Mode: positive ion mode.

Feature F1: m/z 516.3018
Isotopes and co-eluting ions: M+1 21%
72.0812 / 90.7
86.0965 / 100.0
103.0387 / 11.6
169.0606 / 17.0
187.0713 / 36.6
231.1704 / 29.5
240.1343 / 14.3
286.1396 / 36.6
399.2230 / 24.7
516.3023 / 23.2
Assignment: Ion C23H42N5O8+, likely [M+H]+ of C23H41N5O8; structure open. Confidence 0.98. Elutes at 6.5 min. CE 30.
Assigned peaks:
516.3023 C23H42N5O8+ precursor
399.2230 C18H31N4O6+ (C5H11NO2 lost)
286.1396 C12H20N3O5+
240.1343 C11H18N3O3+
231.1704 C11H23N2O3+
187.0713 C7H11N2O4+
169.0606 C7H9N2O3+
103.0387 C4H7O3+
86.0965 C5H12N+
72.0812 C4H10N+

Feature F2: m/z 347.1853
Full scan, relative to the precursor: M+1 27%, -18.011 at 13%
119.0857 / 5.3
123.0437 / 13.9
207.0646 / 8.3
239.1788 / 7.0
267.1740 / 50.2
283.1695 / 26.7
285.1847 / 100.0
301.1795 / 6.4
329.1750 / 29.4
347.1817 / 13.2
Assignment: Composition C20H27O5+; not identified further. Confidence 1.00. Elutes at 6.6 min. CE 30.
Assigned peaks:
347.1817 C20H27O5+ precursor
329.1750 C20H25O4+ (H2O lost)
301.1795 C19H25O3+ (CH2O2 lost)
285.1847 C19H25O2+ (CH2O3 lost)
283.1695 C19H23O2+ (CH2O2 + H2O lost)
267.1740 C19H23O+ (CH4O4 lost)
239.1788 C18H23+ (C2H4O5 lost)
207.0646 C11H11O4+ (C9H16O lost)
123.0437 C7H7O2+
119.0857 C9H11+

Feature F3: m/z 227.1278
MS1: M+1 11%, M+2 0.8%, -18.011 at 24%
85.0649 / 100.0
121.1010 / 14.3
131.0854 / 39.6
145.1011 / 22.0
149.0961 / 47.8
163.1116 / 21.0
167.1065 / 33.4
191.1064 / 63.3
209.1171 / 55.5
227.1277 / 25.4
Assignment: Formula C12H18O4, ion [M+H]+. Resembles 12-hydroxyjasmonic acid (O=C(O)CC1CCC(=O)C1CC=CCCO) but not peak for peak; possibly an isomer. Elutes at 6.6 min. CE 30.
Assigned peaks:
227.1277 C12H19O4+ precursor
209.1171 C12H17O3+ (H2O lost)
191.1064 C12H15O2+ (2 H2O lost)
167.1065 C10H15O2+ (C2H4O2 lost)
163.1116 C11H15O+ (CH2O2 + H2O lost)
149.0961 C10H13O+ (C2H6O3 lost)
145.1011 C11H13+ (CH6O4 lost)
131.0854 C10H11+ (C2H8O4 lost)
85.0649 C5H9O+ (C7H10O3 lost)

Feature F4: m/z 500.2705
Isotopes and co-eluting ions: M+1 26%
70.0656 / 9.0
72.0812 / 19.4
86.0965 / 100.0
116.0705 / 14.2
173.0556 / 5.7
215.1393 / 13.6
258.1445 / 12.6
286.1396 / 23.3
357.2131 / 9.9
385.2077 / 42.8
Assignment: Ion C22H38N5O8+, likely [M+H]+ of C22H37N5O8; structure open. Confidence 0.97. Elutes at 6.6 min. CE 30.
Assigned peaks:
385.2077 C17H29N4O6+ (C5H9NO2 lost)
357.2131 C16H29N4O5+ (C6H9NO3 lost)
286.1396 C12H20N3O5+
258.1445 C11H20N3O4+
215.1393 C10H19N2O3+
173.0556 C6H9N2O4+
116.0705 C5H10NO2+
86.0965 C5H12N+
72.0812 C4H10N+
70.0656 C4H8N+
Structure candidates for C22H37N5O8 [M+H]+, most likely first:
CCC(C)C(NC(=O)CNC(=O)C(N)CC(=O)O)C(=O)NC(C(=O)N1CCCC1C(=O)O)C(C)C (in silico), p=12%
other, p=88%

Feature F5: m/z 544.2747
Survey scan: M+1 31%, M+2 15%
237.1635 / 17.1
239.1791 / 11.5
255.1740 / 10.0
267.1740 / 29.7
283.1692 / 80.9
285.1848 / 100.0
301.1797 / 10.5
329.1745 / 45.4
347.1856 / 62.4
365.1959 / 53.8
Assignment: Ion C26H42NO11+, likely [M+NH4]+ of C26H38O11; structure open. Confidence 0.98. Elutes at 6.6 min. CE 30.
Assigned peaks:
365.1959 C20H29O6+ (C6H13NO5 lost)
347.1856 C20H27O5+ (C6H15NO6 lost)
301.1797 C19H25O3+
285.1848 C19H25O2+
283.1692 C19H23O2+
267.1740 C19H23O+
255.1740 C18H23O+
239.1791 C18H23+
237.1635 C18H21+

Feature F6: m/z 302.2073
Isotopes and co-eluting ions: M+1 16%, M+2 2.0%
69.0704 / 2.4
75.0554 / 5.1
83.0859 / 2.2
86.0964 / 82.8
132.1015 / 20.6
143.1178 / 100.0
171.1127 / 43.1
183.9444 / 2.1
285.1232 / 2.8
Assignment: Ion C14H28N3O4+, likely [M+H]+ of C14H27N3O4; structure open. Confidence 0.99. Elutes at 6.6 min. CE 30.
Assigned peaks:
171.1127 C8H15N2O2+ (C6H13NO2 lost)
143.1178 C7H15N2O+ (C7H13NO3 lost)
132.1015 C6H14NO2+ (C8H14N2O2 lost)
86.0964 C5H12N+
75.0554 C2H7N2O+
Structure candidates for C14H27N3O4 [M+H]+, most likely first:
Gly-Ile-Ile, CCC(C)C(NC(=O)C(NC(=O)CN)C(C)CC)C(=O)O, p=17%
Gly-Leu-Ile, CCC(C)C(NC(=O)C(CC(C)C)NC(=O)CN)C(=O)O, p=5%
Gly-Ile-Leu, CCC(C)C(NC(=O)CN)C(=O)NC(CC(C)C)C(=O)O, p=4%
other, p=74%

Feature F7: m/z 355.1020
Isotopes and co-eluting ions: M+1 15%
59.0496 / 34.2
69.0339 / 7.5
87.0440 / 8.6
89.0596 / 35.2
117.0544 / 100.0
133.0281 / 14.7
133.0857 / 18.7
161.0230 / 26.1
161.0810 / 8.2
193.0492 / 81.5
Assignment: Composition C16H19O9+; not identified further. Confidence 0.99. Elutes at 6.6 min. CE 30.
Assigned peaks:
193.0492 C10H9O4+ (C6H10O5 lost)
161.0810 C7H13O4+ (C9H6O5 lost)
161.0230 C9H5O3+ (C7H14O6 lost)
133.0281 C8H5O2+
117.0544 C5H9O3+
89.0596 C4H9O2+
87.0440 C4H7O2+
69.0339 C4H5O+
59.0496 C3H7O+

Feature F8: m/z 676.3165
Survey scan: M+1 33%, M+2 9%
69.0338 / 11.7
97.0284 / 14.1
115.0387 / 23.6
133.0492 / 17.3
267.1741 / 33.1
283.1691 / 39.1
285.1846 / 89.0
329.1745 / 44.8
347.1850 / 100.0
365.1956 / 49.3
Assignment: Ion C31H50NO15+, likely [M+NH4]+ of C31H46O15; structure open. Class: Prenol lipids. Confidence 0.99. Elutes at 6.6 min. CE 30.
Assigned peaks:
365.1956 C20H29O6+
347.1850 C20H27O5+
329.1745 C20H25O4+
285.1846 C19H25O2+
283.1691 C19H23O2+
267.1741 C19H23O+
133.0492 C5H9O4+
115.0387 C5H7O3+
97.0284 C5H5O2+
69.0338 C4H5O+

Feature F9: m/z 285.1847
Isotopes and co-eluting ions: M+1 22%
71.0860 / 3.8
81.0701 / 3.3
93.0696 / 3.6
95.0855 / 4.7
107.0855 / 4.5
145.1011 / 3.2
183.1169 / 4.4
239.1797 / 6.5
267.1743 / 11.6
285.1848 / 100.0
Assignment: Composition C19H25O2+; not identified further. Confidence 1.00. Co-elutes with F5, which gives this ion as a fragment: possibly formed in the source. Elutes at 6.6 min. CE 30.
Assigned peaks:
285.1848 C19H25O2+ precursor
267.1743 C19H23O+ (H2O lost)
239.1797 C18H23+ (CH2O2 lost)
183.1169 C14H15+ (C5H10O2 lost)
145.1011 C11H13+ (C8H12O2 lost)
107.0855 C8H11+ (C11H14O2 lost)
95.0855 C7H11+ (C12H14O2 lost)
93.0696 C7H9+ (C12H16O2 lost)
81.0701 C6H9+
71.0860 C5H11+

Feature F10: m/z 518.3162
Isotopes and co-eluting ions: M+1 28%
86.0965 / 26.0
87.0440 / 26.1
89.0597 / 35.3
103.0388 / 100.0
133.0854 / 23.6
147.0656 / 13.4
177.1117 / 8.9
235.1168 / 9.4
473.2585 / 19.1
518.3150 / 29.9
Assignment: Composition C22H48NO12+; not identified further. Class: Carboxylic acids and derivatives. Confidence 0.94. Elutes at 6.7 min. CE 30.
Assigned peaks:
518.3150 C22H48NO12+ precursor
473.2585 C20H41O12+ (C2H7N lost)
235.1168 C10H19O6+
177.1117 C8H17O4+
147.0656 C6H11O4+
103.0388 C4H7O3+
89.0597 C4H9O2+
87.0440 C4H7O2+

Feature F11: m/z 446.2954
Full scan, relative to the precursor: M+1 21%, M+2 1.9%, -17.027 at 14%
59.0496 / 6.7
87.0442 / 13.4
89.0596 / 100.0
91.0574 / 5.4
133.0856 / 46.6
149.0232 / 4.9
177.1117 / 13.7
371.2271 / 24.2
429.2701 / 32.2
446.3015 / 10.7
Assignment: Ion C19H44NO10+, likely [M+NH4]+ of C19H40O10; structure open. Confidence 0.98. Elutes at 6.7 min. CE 30.
Assigned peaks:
429.2701 C19H41O10+ (NH3 lost)
371.2271 C16H35O9+ (C3H9NO lost)
177.1117 C8H17O4+
149.0232 C8H5O3+
89.0596 C4H9O2+
87.0442 C4H7O2+
59.0496 C3H7O+
Structure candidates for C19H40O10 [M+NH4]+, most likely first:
CC(O)COCCOCCOCCOCCOCCOCCOCCOCCO, p=27%
CC(CO)OCCOCCOCCOCCOCCOCCOCCOCCO (in silico), p=9%
nonaethylene glycol monomethyl ether, COCCOCCOCCOCCOCCOCCOCCOCCOCCO, p=7%
OCCCOCCOCCOCCOCCOCCOCCOCCOCCO (in silico), p=4%
other, p=53%

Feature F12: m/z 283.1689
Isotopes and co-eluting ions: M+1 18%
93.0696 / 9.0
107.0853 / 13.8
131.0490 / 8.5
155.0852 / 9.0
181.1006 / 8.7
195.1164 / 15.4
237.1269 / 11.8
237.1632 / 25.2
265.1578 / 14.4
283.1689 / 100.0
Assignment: Composition C19H23O2+; not identified further. Confidence 0.98. Elutes at 6.7 min. CE 30.
Assigned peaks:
283.1689 C19H23O2+ precursor
265.1578 C19H21O+ (H2O lost)
237.1632 C18H21+ (CH2O2 lost)
237.1269 C17H17O+ (C2H6O lost)
195.1164 C15H15+ (C4H8O2 lost)
181.1006 C14H13+ (C5H10O2 lost)
155.0852 C12H11+ (C7H12O2 lost)
131.0490 C9H7O+ (C10H16O lost)
107.0853 C8H11+ (C11H12O2 lost)
93.0696 C7H9+ (C12H14O2 lost)

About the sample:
Acquired on: Thermo Scientific Q Exactive Plus
